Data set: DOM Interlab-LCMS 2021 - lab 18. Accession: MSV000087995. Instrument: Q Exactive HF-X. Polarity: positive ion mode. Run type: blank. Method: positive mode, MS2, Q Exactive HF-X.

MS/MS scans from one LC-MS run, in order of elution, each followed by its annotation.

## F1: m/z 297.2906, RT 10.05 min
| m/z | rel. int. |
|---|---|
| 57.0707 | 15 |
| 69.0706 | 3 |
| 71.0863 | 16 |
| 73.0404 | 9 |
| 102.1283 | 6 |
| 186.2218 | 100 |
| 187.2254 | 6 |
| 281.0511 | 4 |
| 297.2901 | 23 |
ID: Ion C18H37N2O+, likely [M+H]+ of C18H36N2O; structure open.
Structure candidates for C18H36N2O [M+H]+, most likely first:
0.18 1-cyclopentyl-3-dodecylurea, CCCCCCCCCCCCNC(=O)NC1CCCC1
0.17 [(Z)-heptadec-8-enyl]urea, CCCCCCCCC=CCCCCCCCNC(N)=O
0.65 other

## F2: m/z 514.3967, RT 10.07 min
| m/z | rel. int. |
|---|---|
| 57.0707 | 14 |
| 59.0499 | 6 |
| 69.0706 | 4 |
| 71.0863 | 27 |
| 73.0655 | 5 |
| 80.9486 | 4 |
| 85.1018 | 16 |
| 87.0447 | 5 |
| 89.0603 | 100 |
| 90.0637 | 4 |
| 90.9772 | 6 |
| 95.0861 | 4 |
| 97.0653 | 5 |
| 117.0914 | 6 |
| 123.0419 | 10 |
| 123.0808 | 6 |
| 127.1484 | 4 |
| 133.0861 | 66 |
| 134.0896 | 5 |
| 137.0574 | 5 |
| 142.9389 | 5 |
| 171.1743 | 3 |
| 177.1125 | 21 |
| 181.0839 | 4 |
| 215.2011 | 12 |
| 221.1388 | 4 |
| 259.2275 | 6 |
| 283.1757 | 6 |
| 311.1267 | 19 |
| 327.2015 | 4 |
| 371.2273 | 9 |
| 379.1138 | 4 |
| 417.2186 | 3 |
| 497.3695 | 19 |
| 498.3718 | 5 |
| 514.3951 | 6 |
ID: Ion C25H56NO9+, likely [M+NH4]+ of C25H52O9; structure open.
Structure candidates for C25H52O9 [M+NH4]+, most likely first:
0.46 CCCCCCCCCOCCOCCOCCOCCOCCOCCOCCOCCO
0.03 CC(C)CCCCCCOCCOCCOCCOCCOCCOCCOCCOCCO (in silico)
0.51 other

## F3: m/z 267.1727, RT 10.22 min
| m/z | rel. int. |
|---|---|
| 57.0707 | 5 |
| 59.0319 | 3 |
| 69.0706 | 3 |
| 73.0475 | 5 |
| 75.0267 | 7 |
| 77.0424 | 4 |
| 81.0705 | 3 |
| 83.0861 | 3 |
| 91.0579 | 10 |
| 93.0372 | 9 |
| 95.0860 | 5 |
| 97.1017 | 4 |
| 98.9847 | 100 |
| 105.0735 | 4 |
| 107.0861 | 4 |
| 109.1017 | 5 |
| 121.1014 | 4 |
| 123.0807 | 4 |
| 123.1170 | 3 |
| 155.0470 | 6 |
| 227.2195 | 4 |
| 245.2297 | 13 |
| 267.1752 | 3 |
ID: Ion C12H28O4P+, likely [M+H]+ of C12H27O4P; structure open. Likely class: Organic phosphoric acids and derivatives.
Structure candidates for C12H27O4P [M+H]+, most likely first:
0.34 Tributyl phosphate, CCCCOP(=O)(OCCCC)OCCCC
0.08 Triisobutyl phosphate, CC(C)COP(=O)(OCC(C)C)OCC(C)C
0.58 other

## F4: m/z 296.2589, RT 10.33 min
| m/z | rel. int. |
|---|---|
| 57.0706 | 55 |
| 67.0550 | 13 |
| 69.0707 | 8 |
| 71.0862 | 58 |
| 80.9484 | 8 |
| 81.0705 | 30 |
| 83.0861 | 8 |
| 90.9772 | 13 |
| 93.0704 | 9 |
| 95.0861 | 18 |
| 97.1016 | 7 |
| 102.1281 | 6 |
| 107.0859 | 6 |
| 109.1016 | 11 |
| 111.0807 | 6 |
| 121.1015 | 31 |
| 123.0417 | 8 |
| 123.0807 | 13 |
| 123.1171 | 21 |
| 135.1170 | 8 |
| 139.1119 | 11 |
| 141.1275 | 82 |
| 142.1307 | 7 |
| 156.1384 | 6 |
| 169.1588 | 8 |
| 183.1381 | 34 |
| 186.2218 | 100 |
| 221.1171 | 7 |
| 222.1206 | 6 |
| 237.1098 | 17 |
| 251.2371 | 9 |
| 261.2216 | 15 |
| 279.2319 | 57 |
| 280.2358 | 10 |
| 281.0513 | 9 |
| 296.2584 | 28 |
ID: Assigned ions: 186.2218 C12H28N+, 141.1275 C9H17O+. Ion formula C18H34NO2+; adduct and structure open.

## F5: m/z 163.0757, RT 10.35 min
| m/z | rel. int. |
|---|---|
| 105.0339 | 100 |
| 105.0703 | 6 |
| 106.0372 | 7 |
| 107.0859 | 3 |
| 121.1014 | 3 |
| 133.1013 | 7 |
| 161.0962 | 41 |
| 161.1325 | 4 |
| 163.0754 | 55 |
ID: Ion formula C10H11O2+; adduct and structure open. Possibly formed in the source.

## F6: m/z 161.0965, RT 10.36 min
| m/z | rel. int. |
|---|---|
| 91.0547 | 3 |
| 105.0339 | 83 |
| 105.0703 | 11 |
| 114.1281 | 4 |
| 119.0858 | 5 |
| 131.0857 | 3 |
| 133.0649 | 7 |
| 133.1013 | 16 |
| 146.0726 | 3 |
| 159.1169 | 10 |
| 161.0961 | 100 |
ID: Fragments: 133.1013 C10H13+, 133.0649 C9H9O+, 119.0858 C9H11+, 105.0703 C8H9+, 105.0339 C7H5O+. Ion formula C11H13O+; adduct and structure open.

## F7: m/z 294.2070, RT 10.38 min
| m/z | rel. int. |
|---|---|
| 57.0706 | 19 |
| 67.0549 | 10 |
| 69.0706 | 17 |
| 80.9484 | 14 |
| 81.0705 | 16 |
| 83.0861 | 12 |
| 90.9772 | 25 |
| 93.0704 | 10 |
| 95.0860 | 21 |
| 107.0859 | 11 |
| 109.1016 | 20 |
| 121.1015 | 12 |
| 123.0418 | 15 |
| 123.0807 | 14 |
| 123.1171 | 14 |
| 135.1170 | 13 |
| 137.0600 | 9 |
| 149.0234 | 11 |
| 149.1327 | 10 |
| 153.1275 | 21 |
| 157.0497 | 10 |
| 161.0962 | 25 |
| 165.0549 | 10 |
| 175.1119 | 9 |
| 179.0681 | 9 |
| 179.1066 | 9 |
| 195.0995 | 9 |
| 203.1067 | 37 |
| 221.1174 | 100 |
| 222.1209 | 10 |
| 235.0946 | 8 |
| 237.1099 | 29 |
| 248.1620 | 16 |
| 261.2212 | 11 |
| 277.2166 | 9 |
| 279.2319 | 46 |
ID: Main product ions: 221.1174 C13H17O3+, 161.0962 C11H13O+, 95.0860 C7H11+. Ion formula C17H28NO3+; adduct and structure open.

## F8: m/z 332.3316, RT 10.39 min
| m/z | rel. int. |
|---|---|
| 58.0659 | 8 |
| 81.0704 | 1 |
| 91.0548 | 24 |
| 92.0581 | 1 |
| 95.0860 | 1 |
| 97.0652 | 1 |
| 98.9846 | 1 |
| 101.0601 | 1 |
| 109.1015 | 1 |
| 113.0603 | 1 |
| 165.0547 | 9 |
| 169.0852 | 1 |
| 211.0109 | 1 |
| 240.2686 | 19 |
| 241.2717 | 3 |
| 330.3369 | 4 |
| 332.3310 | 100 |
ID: Benzyl-dimethyl-tetradecylammonium, CCCCCCCCCCCCCC[N+](C)(C)Cc1ccccc1 or a close isomer (C23H42N, [M]+).
Structure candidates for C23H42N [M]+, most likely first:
0.92 Benzyl-dimethyl-tetradecylammonium, CCCCCCCCCCCCCC[N+](C)(C)Cc1ccccc1
0.08 other

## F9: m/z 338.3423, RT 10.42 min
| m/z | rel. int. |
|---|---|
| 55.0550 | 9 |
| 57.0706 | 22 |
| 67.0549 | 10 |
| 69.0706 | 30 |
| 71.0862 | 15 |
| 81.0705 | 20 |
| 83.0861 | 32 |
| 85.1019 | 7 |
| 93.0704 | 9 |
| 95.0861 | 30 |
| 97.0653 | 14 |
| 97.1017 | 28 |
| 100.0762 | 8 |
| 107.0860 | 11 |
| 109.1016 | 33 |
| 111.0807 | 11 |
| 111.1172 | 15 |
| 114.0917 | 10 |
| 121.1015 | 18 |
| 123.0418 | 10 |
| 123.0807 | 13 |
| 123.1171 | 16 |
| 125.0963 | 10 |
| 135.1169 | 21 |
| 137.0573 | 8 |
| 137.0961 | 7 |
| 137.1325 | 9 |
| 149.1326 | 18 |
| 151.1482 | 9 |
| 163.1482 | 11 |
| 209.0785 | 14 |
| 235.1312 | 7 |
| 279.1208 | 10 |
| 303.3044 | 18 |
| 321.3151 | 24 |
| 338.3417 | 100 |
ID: Main product ions: 109.1016 C8H13+, 83.0861 C6H11+. Ion C22H44NO+, likely [M+H]+ of C22H43NO; structure open.

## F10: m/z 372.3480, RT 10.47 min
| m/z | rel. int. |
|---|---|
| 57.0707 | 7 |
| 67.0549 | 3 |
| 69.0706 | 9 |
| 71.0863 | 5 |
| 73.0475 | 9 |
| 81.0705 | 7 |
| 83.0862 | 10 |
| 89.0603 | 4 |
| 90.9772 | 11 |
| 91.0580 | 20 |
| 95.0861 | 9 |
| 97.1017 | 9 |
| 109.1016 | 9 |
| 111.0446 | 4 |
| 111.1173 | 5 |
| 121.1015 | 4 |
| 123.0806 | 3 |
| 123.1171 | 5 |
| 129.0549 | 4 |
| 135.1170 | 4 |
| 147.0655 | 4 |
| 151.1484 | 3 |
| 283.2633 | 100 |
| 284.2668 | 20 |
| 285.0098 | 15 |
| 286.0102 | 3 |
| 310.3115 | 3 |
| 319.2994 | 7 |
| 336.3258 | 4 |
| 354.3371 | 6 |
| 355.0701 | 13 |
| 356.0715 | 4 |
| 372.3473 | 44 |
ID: Ion formula C22H46NO3+; adduct and structure open.

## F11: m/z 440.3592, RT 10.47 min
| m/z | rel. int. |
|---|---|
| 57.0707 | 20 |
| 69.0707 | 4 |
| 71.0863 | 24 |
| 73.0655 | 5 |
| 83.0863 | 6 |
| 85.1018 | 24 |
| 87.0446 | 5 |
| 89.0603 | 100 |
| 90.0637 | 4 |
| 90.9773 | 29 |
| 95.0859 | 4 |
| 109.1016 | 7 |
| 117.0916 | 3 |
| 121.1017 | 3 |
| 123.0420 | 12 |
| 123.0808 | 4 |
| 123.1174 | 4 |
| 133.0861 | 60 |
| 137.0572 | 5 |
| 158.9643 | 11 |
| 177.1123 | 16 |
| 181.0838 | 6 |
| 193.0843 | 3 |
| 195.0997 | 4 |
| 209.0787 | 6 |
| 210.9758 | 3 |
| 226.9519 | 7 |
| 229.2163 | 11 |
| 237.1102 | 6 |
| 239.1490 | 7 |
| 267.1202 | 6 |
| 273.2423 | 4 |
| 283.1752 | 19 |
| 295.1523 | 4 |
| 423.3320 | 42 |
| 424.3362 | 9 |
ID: Ion C22H50NO7+, likely [M+NH4]+ of C22H46O7; structure open. Likely class: Organooxygen compounds.
Structure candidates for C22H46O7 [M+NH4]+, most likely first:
0.45 CCCCCCCCCCOCCOCCOCCOCCOCCOCCO
0.06 CC(C)CCCCCCCOCCOCCOCCOCCOCCOCCO
0.49 other

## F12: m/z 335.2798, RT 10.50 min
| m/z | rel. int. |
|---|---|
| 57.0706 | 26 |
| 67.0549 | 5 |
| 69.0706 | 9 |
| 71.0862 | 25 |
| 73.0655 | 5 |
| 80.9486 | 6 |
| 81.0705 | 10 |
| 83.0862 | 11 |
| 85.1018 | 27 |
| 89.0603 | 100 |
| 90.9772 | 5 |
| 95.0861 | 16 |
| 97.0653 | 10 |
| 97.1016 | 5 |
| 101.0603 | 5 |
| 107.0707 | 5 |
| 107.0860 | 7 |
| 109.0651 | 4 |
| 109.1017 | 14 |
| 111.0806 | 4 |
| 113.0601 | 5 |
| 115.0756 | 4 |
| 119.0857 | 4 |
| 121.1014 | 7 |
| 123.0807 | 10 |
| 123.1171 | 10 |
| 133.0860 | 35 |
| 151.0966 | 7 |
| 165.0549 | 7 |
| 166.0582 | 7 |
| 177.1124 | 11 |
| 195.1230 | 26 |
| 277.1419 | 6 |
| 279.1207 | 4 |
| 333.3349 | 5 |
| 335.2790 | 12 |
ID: Ion C18H39O5+, likely [M+H]+ of C18H38O5; structure open. Likely class: Organooxygen compounds.
Structure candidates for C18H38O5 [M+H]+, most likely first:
0.41 2-[2-[2-(2-decoxyethoxy)ethoxy]ethoxy]ethanol, CCCCCCCCCCOCCOCCOCCOCCO
0.59 other

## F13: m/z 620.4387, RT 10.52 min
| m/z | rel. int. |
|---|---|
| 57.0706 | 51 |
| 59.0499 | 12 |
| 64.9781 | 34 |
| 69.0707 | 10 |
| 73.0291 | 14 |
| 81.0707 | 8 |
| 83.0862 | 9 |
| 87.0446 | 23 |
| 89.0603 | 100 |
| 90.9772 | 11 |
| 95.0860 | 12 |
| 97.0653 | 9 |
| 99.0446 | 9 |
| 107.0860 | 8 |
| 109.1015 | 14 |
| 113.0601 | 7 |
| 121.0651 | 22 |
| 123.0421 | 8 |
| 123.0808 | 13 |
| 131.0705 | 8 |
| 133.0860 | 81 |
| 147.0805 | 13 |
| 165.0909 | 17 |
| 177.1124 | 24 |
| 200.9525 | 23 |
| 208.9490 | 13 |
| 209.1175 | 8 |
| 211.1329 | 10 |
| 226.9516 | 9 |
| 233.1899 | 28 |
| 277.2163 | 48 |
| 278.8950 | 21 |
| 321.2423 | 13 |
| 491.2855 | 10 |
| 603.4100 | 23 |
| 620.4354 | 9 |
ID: Ion C32H62NO10+, likely [M+NH4]+ of C32H58O10; structure open.
Structure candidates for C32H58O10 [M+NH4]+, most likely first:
0.20 Igepal CA, CC(C)(C)CC(C)(C)c1ccc(OCCOCCOCCOCCOCCOCCOCCOCCOCCO)cc1
0.04 CCCCCCCCc1ccc(OCCOCCOCCOCCOCCOCCOCCOCCOCCO)cc1
0.76 other

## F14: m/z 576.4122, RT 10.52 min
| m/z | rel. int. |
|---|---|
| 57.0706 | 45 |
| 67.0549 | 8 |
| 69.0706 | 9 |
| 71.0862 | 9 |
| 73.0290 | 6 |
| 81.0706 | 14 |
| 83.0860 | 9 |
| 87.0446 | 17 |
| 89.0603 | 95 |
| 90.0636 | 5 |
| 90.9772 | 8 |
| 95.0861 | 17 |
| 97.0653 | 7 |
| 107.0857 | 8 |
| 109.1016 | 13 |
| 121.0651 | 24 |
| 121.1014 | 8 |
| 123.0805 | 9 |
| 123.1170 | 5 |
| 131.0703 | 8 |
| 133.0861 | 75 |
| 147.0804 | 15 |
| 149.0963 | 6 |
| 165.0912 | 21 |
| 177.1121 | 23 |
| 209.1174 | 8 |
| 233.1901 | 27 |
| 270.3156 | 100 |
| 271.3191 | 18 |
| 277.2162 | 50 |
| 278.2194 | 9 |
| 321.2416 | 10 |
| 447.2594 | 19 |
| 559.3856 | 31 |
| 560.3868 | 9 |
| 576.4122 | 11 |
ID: Ion formula C30H58NO9+; adduct and structure open.

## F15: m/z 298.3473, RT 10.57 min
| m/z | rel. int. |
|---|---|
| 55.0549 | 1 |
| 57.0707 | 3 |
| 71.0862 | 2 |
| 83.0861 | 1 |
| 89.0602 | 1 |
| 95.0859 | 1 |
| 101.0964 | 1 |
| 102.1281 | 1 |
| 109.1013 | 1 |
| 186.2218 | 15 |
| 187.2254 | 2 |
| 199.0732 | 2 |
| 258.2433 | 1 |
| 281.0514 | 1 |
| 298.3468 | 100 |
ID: Fragments: 186.2218 C12H28N+, 102.1281 C6H16N+, 83.0861 C6H11+, 71.0862 C5H11+, 57.0707 C4H9+, 55.0549 C4H7+. Ion formula C20H44N+; adduct and structure open. Likely class: Organonitrogen compounds.

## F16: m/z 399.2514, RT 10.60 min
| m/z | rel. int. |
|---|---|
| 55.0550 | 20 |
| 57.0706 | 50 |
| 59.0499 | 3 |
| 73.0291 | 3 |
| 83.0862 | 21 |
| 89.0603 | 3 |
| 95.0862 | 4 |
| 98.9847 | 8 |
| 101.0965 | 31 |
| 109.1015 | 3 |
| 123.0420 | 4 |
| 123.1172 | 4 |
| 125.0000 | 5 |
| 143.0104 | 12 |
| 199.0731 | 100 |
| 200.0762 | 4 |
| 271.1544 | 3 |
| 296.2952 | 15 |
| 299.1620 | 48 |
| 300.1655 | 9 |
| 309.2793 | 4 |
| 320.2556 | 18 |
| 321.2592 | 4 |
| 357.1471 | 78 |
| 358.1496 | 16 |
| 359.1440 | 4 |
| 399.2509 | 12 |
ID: Fragments: 299.1620 C12H28O6P+, 199.0731 C6H16O5P+, 57.0706 C4H9+. C18H39O7P, seen as [M+H]+; assigned to Tri(butoxyethyl)phosphate, CCCCOCCOP(=O)(OCCOCCCC)OCCOCCCC. Likely class: Organic phosphoric acids and derivatives.
Structure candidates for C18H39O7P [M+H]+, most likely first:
0.91 Tri(butoxyethyl)phosphate, CCCCOCCOP(=O)(OCCOCCCC)OCCOCCCC
0.09 other

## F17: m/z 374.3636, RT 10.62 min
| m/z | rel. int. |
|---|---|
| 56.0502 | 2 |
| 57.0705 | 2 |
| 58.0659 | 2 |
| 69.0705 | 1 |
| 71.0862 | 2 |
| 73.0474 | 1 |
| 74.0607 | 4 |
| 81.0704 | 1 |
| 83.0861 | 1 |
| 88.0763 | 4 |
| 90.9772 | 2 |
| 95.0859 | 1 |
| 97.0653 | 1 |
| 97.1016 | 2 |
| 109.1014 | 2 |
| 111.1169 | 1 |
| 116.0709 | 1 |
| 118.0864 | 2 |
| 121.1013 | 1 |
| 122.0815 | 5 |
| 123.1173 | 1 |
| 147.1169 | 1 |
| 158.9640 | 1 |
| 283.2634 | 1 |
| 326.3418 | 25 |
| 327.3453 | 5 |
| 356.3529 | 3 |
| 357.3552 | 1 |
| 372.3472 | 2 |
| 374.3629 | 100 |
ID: Ion formula C22H48NO3+; adduct and structure open. Likely class: Organonitrogen compounds.

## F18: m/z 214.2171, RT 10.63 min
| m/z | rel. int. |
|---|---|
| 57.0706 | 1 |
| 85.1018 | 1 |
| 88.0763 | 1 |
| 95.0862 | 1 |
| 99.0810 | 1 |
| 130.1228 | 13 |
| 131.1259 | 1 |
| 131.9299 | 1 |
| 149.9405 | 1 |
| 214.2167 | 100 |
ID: Ion formula C13H28NO+; adduct and structure open.
